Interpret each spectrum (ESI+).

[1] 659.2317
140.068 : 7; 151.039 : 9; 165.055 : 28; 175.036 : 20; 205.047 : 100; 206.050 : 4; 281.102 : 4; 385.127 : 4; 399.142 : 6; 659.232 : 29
Not annotated. Eluted at 2.1 min.

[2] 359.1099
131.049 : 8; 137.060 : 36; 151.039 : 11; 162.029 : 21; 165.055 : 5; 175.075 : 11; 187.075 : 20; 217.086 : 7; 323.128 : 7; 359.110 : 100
No annotation. Eluted at 2.1 min.

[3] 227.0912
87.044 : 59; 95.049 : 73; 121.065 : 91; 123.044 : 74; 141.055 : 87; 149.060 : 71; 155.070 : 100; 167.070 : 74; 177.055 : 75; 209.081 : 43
Composition C11H15O5+; not identified further. Eluted at 2.1 min.
Peak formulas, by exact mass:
- 87.044 C4H7O2+ (C7H8O3 lost)
- 95.049 C6H7O+ (C5H8O4 lost)
- 121.065 C8H9O+ (C3H6O4 lost)
- 123.044 C7H7O2+ (C4H8O3 lost)
- 141.055 C7H9O3+ (C4H6O2 lost)
- 149.060 C9H9O2+ (C2H6O3 lost)
- 155.070 C8H11O3+ (C3H4O2 lost)
- 167.070 C9H11O3+ (C2H4O2 lost)
- 177.055 C10H9O3+ (CH6O2 lost)
- 209.081 C11H13O4+ (H2O lost)

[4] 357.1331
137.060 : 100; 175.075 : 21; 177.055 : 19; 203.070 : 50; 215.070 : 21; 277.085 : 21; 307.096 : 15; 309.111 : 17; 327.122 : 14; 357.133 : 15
Composition C20H21O6+; not identified further. Eluted at 2.2 min.
Peak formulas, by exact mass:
- 175.075 C11H11O2+ (C9H10O4 lost)
- 177.055 C10H9O3+ (C10H12O3 lost)
- 203.070 C12H11O3+ (C8H10O3 lost)
- 215.070 C13H11O3+ (C7H10O3 lost)
- 277.085 C18H13O3+ (C2H8O3 lost)
- 307.096 C19H15O4+ (CH6O2 lost)
- 309.111 C19H17O4+ (CH4O2 lost)
- 327.122 C19H19O5+ (CH2O lost)
- 357.133 precursor
Structure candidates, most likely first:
- Balanophonin, COc1cc(C2Oc3c(OC)cc(C=CC=O)cc3C2CO)ccc1O as [M+H]+ 0.17
- Erythro-Guaiacylglycerol-beta-coniferyl aldehyde ether, COc1cc(C(O)C(CO)Oc2ccc(C=CC=O)cc2OC)ccc1O as [M+H-H2O]+ 0.04
- Pluviatilol, COc1cc(C2OCC3C(c4ccc5c(c4)OCO5)OCC23)ccc1O as [M+H]+ 0.03
- not listed 0.76

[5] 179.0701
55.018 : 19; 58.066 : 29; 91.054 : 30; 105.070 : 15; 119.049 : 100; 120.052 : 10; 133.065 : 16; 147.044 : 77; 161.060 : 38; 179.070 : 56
Level 2: Coniferyl aldehyde | C10H10O3 | [M+H]+ | COc1cc(C=CC=O)ccc1O Isomers are not excluded. Eluted at 2.2 min.
Peak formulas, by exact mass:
- 55.018 C3H3O+ (C7H8O2 lost)
- 91.054 C7H7+ benzyl/tropylium
- 105.070 C8H9+ (C2H2O3 lost)
- 119.049 C8H7O+ (C2H4O2 lost)
- 133.065 C9H9O+ (CH2O2 lost)
- 147.044 C9H7O2+ coumaroyl acylium
- 161.060 C10H9O2+ (H2O lost)
- 179.070 precursor

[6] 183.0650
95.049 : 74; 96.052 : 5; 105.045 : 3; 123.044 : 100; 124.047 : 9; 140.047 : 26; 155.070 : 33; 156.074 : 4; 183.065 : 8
Level 2: Syringaldehyde | C9H10O4 | [M+H]+ | COc1cc(C=O)cc(OC)c1O. Eluted at 2.2 min.
Peak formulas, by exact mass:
- 95.049 C6H7O+ (C3H4O3 lost)
- 123.044 C7H7O2+ (C2H4O2 lost)
- 140.047 C7H8O3+•
- 155.070 C8H11O3+ (CO lost)
- 183.065 precursor

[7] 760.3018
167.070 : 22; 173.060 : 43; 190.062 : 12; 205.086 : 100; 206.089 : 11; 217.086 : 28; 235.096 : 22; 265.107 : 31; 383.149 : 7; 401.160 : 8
C34H46O18, seen as [M+NH4]+. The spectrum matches Eleutheroside E, C1(O)C(Oc2c(OC)cc(C3OCC4C(c5cc(OC)c(OC6OC(CO)C(O)C(O)C6O)c(OC)c5)OCC34)cc2OC)OC(CO)C(O)C1O (MSI level 2). Stereochemistry is not determined. Eluted at 2.3 min.
Peak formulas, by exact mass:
- 167.070 C9H11O3+
- 173.060 C11H9O2+
- 190.062 C11H10O3+•
- 205.086 C12H13O3+
- 217.086 C13H13O3+
- 235.096 C13H15O4+
- 265.107 C14H17O5+
- 383.149 C22H23O6+
- 401.160 C22H25O7+

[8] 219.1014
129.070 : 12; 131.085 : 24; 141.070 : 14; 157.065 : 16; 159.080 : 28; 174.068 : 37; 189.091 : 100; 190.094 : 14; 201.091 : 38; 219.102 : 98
Composition C13H15O3+; not identified further. Eluted at 2.3 min.
Peak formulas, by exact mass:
- 129.070 C10H9+ (C3H6O3 lost)
- 131.085 C10H11+ (C3H4O3 lost)
- 141.070 C11H9+ (C2H6O3 lost)
- 157.065 C11H9O+ (C2H6O2 lost)
- 159.080 C11H11O+ (C2H4O2 lost)
- 174.068 C11H10O2+•
- 189.091 C12H13O2+ (CH2O lost)
- 201.091 C13H13O2+ (H2O lost)
- 219.102 precursor

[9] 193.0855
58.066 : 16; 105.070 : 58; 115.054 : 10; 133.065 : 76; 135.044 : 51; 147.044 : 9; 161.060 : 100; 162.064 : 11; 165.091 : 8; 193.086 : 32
Composition C11H13O3+; not identified further. Eluted at 2.4 min.
Peak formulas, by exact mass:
- 105.070 C8H9+ (C3H4O3 lost)
- 115.054 C9H7+ (C2H6O3 lost)
- 133.065 C9H9O+ (C2H4O2 lost)
- 135.044 C8H7O2+ (C3H6O lost)
- 147.044 C9H7O2+ (C2H6O lost)
- 161.060 C10H9O2+ (CH4O lost)
- 165.091 C10H13O2+ (CO lost)
- 193.086 precursor

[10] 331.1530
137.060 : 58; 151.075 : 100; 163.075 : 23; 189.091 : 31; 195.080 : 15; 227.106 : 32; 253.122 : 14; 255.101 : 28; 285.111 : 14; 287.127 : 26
Composition C19H23O5+; not identified further. Eluted at 2.4 min.
Peak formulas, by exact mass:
- 151.075 C9H11O2+ (C10H12O3 lost)
- 163.075 C10H11O2+ (C9H12O3 lost)
- 189.091 C12H13O2+ (C7H10O3 lost)
- 195.080 C14H11O+ (C5H12O4 lost)
- 227.106 C15H15O2+ (C4H8O3 lost)
- 253.122 C17H17O2+ (C2H6O3 lost)
- 255.101 C16H15O3+ (C3H8O2 lost)
- 285.111 C17H17O4+ (C2H6O lost)
- 287.127 C17H19O4+ (C2H4O lost)

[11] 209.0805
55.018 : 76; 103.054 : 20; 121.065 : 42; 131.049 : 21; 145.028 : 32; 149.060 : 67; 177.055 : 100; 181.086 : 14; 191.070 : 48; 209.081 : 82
Formula C11H12O4, ion [M+H]+. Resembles Sinapaldehyde (COc1cc(C=CC=O)cc(OC)c1O) but not peak for peak; possibly an isomer. Eluted at 2.5 min.
Peak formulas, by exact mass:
- 55.018 C3H3O+ (C8H10O3 lost)
- 103.054 C8H7+ (C3H6O4 lost)
- 121.065 C8H9O+ (C3H4O3 lost)
- 131.049 C9H7O+ (C2H6O3 lost)
- 145.028 C9H5O2+ (C2H8O2 lost)
- 149.060 C9H9O2+ (C2H4O2 lost)
- 177.055 C10H9O3+ (CH4O lost)
- 191.070 C11H11O3+ (H2O lost)
- 209.081 precursor

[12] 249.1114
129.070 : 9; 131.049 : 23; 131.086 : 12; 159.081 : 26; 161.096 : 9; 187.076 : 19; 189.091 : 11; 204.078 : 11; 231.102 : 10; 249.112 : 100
Composition C14H17O4+; not identified further. Eluted at 2.5 min.
Peak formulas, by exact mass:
- 129.070 C10H9+ (C4H8O4 lost)
- 131.049 C9H7O+ (C5H10O3 lost)
- 131.086 C10H11+ (C4H6O4 lost)
- 159.081 C11H11O+ (C3H6O3 lost)
- 161.096 C11H13O+ (C3H4O3 lost)
- 187.076 C12H11O2+ (C2H6O2 lost)
- 189.091 C12H13O2+ (C2H4O2 lost)
- 204.078 C12H12O3+•
- 231.102 C14H15O3+ (H2O lost)
- 249.112 precursor

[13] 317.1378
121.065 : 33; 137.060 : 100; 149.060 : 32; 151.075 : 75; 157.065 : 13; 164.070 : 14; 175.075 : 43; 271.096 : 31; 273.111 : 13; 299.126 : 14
Composition C18H21O5+; not identified further. Eluted at 2.5 min.
Peak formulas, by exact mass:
- 121.065 C8H9O+ (C10H12O4 lost)
- 149.060 C9H9O2+ (C9H12O3 lost)
- 151.075 C9H11O2+ (C9H10O3 lost)
- 157.065 C11H9O+ (C7H12O4 lost)
- 175.075 C11H11O2+ (C7H10O3 lost)
- 271.096 C16H15O4+ (C2H6O lost)
- 273.111 C16H17O4+ (C2H4O lost)
- 299.126 C18H19O4+ (H2O lost)

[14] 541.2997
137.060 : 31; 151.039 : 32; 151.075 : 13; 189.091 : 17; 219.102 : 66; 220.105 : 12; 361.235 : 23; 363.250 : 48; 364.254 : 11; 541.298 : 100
No annotation. Eluted at 2.6 min.

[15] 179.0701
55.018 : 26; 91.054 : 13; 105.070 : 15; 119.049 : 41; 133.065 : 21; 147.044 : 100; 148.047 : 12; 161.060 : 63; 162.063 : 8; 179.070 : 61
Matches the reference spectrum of Coniferyl aldehyde. Formula C10H10O3, ion [M+H]+, structure c1c(C=CC=O)ccc(O)c1OC. Eluted at 2.6 min.
Peak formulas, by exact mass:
- 55.018 C3H3O+ (C7H8O2 lost)
- 91.054 C7H7+ benzyl/tropylium
- 105.070 C8H9+ (C2H2O3 lost)
- 119.049 C8H7O+ (C2H4O2 lost)
- 133.065 C9H9O+ (CH2O2 lost)
- 147.044 C9H7O2+ coumaroyl acylium
- 161.060 C10H9O2+ (H2O lost)
- 179.070 precursor

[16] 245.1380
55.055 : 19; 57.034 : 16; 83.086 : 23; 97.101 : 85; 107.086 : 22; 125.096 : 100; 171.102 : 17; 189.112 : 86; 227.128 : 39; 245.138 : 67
Composition C12H21O5+; not identified further. Eluted at 2.6 min.
Peak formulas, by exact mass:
- 55.055 C4H7+ (C8H14O5 lost)
- 57.034 C3H5O+ (C9H16O4 lost)
- 83.086 C6H11+ (C6H10O5 lost)
- 97.101 C7H13+ (C5H8O5 lost)
- 107.086 C8H11+ (C4H10O5 lost)
- 125.096 C8H13O+ (C4H8O4 lost)
- 171.102 C9H15O3+ (C3H6O2 lost)
- 189.112 C9H17O4+ (C3H4O lost)
- 227.128 C12H19O4+ (H2O lost)
- 245.138 precursor

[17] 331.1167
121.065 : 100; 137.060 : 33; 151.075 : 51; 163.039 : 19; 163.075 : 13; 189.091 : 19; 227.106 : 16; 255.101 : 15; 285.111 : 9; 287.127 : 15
Composition C18H19O6+; not identified further. Eluted at 2.6 min.
Peak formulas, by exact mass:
- 121.065 C8H9O+
- 151.075 C9H11O2+ (C9H8O4 lost)
- 163.039 C9H7O3+ (C9H12O3 lost)
- 163.075 C10H11O2+ (C8H8O4 lost)
- 189.091 C12H13O2+ (C6H6O4 lost)
- 227.106 C15H15O2+ (C3H4O4 lost)
- 255.101 C16H15O3+ (C2H4O3 lost)
- 285.111 C17H17O4+ (CH2O2 lost)
- 287.127 C17H19O4+ (CO2 lost)

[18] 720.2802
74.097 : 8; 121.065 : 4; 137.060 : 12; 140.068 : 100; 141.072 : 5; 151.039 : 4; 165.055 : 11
No annotation. Eluted at 2.7 min.

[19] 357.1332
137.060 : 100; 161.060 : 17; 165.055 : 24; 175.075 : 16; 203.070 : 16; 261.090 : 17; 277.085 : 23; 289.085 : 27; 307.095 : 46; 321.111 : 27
Composition C20H21O6+; not identified further. May be an in-source fragment. Eluted at 2.7 min.
Peak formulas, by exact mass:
- 161.060 C10H9O2+ (C10H12O4 lost)
- 165.055 C9H9O3+ (C11H12O3 lost)
- 175.075 C11H11O2+ (C9H10O4 lost)
- 203.070 C12H11O3+ (C8H10O3 lost)
- 261.090 C18H13O2+ (C2H8O4 lost)
- 277.085 C18H13O3+ (C2H8O3 lost)
- 289.085 C19H13O3+ (CH8O3 lost)
- 307.095 C19H15O4+ (CH6O2 lost)
- 321.111 C20H17O4+ (2 H2O lost)

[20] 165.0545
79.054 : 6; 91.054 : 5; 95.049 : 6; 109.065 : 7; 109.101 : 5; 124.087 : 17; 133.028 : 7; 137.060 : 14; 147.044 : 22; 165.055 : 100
Composition C9H9O3+; not identified further. Eluted at 2.7 min.
Peak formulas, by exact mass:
- 79.054 C6H7+ (C3H2O3 lost)
- 91.054 C7H7+ (C2H2O3 lost)
- 95.049 C6H7O+ (C3H2O2 lost)
- 109.065 C7H9O+ (C2O2 lost)
- 133.028 C8H5O2+ (CH4O lost)
- 147.044 C9H7O2+ (H2O lost)
- 165.055 precursor

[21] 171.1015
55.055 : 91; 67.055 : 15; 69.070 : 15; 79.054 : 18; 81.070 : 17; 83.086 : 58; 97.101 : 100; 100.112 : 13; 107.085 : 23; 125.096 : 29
Composition C9H15O3+; not identified further. Likely class: Lactones. Eluted at 2.8 min.
Peak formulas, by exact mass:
- 55.055 C4H7+ (C5H8O3 lost)
- 67.055 C5H7+ (C4H8O3 lost)
- 69.070 C5H9+ (C4H6O3 lost)
- 79.054 C6H7+ (C3H8O3 lost)
- 81.070 C6H9+ (C3H6O3 lost)
- 83.086 C6H11+ (C3H4O3 lost)
- 97.101 C7H13+ (C2H2O3 lost)
- 107.085 C8H11+ (CH2O2 + H2O lost)
- 125.096 C8H13O+ (CH2O2 lost)

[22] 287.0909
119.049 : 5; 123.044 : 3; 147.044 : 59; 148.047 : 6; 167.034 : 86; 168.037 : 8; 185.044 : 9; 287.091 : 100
Putatively Sakuranetin (C16H14O5, [M+H]+): COc1cc(O)c2c(c1)OC(c1ccc(O)cc1)CC2=O. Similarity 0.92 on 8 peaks. Eluted at 2.8 min.
Peak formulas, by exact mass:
- 119.049 C8H7O+ (C8H8O4 lost)
- 123.044 C7H7O2+ (C9H8O3 lost)
- 147.044 C9H7O2+ (C7H8O3 lost)
- 167.034 C8H7O4+ (C8H8O lost)
- 287.091 precursor

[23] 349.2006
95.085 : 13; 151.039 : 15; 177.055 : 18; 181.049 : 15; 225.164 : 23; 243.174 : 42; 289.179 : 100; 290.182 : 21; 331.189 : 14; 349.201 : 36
Composition C20H29O5+; not identified further. Eluted at 2.8 min.
Peak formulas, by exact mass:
- 95.085 C7H11+
- 151.039 C8H7O3+ (C12H22O2 lost)
- 177.055 C10H9O3+ (C10H20O2 lost)
- 181.049 C9H9O4+ (C11H20O lost)
- 225.164 C17H21+ (C3H8O5 lost)
- 243.174 C17H23O+ (C3H6O4 lost)
- 289.179 C18H25O3+ (C2H4O2 lost)
- 331.189 C20H27O4+ (H2O lost)
- 349.201 precursor

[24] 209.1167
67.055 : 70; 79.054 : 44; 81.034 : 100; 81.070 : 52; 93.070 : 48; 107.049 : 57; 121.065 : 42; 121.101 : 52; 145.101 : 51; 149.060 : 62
Composition C12H17O3+; not identified further. Eluted at 2.8 min.
Peak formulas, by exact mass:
- 67.055 C5H7+ (C7H10O3 lost)
- 79.054 C6H7+ (C6H10O3 lost)
- 81.034 C5H5O+ (C7H12O2 lost)
- 81.070 C6H9+ (C6H8O3 lost)
- 93.070 C7H9+ (C5H8O3 lost)
- 107.049 C7H7O+ (C5H10O2 lost)
- 121.065 C8H9O+ (C4H8O2 lost)
- 121.101 C9H13+ (C3H4O3 lost)
- 145.101 C11H13+ (CH2O2 + H2O lost)
- 149.060 C9H9O2+ (C3H8O lost)

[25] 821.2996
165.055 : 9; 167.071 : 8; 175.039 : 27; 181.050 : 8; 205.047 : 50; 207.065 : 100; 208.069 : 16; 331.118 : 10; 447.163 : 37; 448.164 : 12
Unknown. Eluted at 2.8 min.

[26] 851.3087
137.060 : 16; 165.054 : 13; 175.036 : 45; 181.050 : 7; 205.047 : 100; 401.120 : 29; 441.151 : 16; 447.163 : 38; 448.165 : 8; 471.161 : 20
Unassigned. Eluted at 2.9 min.

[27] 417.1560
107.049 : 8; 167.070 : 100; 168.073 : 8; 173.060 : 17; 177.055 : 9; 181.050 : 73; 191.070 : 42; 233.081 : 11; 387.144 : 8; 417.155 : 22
Composition C22H25O8+; not identified further. Eluted at 2.9 min.
Peak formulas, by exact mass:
- 107.049 C7H7O+
- 167.070 C9H11O3+
- 173.060 C11H9O2+
- 177.055 C10H9O3+
- 181.050 C9H9O4+
- 191.070 C11H11O3+
- 233.081 C13H13O4+ (C9H12O4 lost)
- 387.144 C21H23O7+ (CH2O lost)
- 417.155 precursor

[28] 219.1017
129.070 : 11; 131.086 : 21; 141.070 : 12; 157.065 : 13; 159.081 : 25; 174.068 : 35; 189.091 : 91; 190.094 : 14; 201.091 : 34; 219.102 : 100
Composition C13H15O3+; not identified further. Eluted at 3.0 min.
Peak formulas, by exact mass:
- 129.070 C10H9+ (C3H6O3 lost)
- 131.086 C10H11+ (C3H4O3 lost)
- 141.070 C11H9+ (C2H6O3 lost)
- 157.065 C11H9O+ (C2H6O2 lost)
- 159.081 C11H11O+ (C2H4O2 lost)
- 174.068 C11H10O2+•
- 189.091 C12H13O2+ (CH2O lost)
- 201.091 C13H13O2+ (H2O lost)
- 219.102 precursor

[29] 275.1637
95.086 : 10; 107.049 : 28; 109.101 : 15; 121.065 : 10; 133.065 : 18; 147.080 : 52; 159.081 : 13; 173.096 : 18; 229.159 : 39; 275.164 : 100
Composition C17H23O3+; not identified further. Likely class: Prenol lipids. Eluted at 3.0 min.
Peak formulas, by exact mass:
- 95.086 C7H11+ (C10H12O3 lost)
- 107.049 C7H7O+ (C10H16O2 lost)
- 109.101 C8H13+ (C9H10O3 lost)
- 121.065 C8H9O+ (C9H14O2 lost)
- 133.065 C9H9O+ (C8H14O2 lost)
- 147.080 C10H11O+ (C7H12O2 lost)
- 159.081 C11H11O+ (C6H12O2 lost)
- 173.096 C12H13O+ (C5H10O2 lost)
- 229.159 C16H21O+ (CH2O2 lost)
- 275.164 precursor

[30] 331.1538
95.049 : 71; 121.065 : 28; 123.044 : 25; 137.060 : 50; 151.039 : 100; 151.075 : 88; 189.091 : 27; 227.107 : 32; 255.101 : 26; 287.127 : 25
Composition C19H23O5+; not identified further. Eluted at 3.0 min.
Peak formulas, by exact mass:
- 95.049 C6H7O+
- 121.065 C8H9O+
- 123.044 C7H7O2+
- 151.039 C8H7O3+ (C11H16O2 lost)
- 151.075 C9H11O2+ (C10H12O3 lost)
- 189.091 C12H13O2+ (C7H10O3 lost)
- 227.107 C15H15O2+ (C4H8O3 lost)
- 255.101 C16H15O3+ (C3H8O2 lost)
- 287.127 C17H19O4+ (C2H4O lost)

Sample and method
Sample origin: Mus musculus
Acquired on: Q Exactive
Study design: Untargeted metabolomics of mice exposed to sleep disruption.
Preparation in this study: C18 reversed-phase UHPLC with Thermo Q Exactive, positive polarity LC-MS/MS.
Strain: C57BL/6N
Method: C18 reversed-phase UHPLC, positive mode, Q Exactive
Treatment: sleep disruption (group not specified)
Project: ONR MouseStudy
Keywords: Sleep disruption
Repository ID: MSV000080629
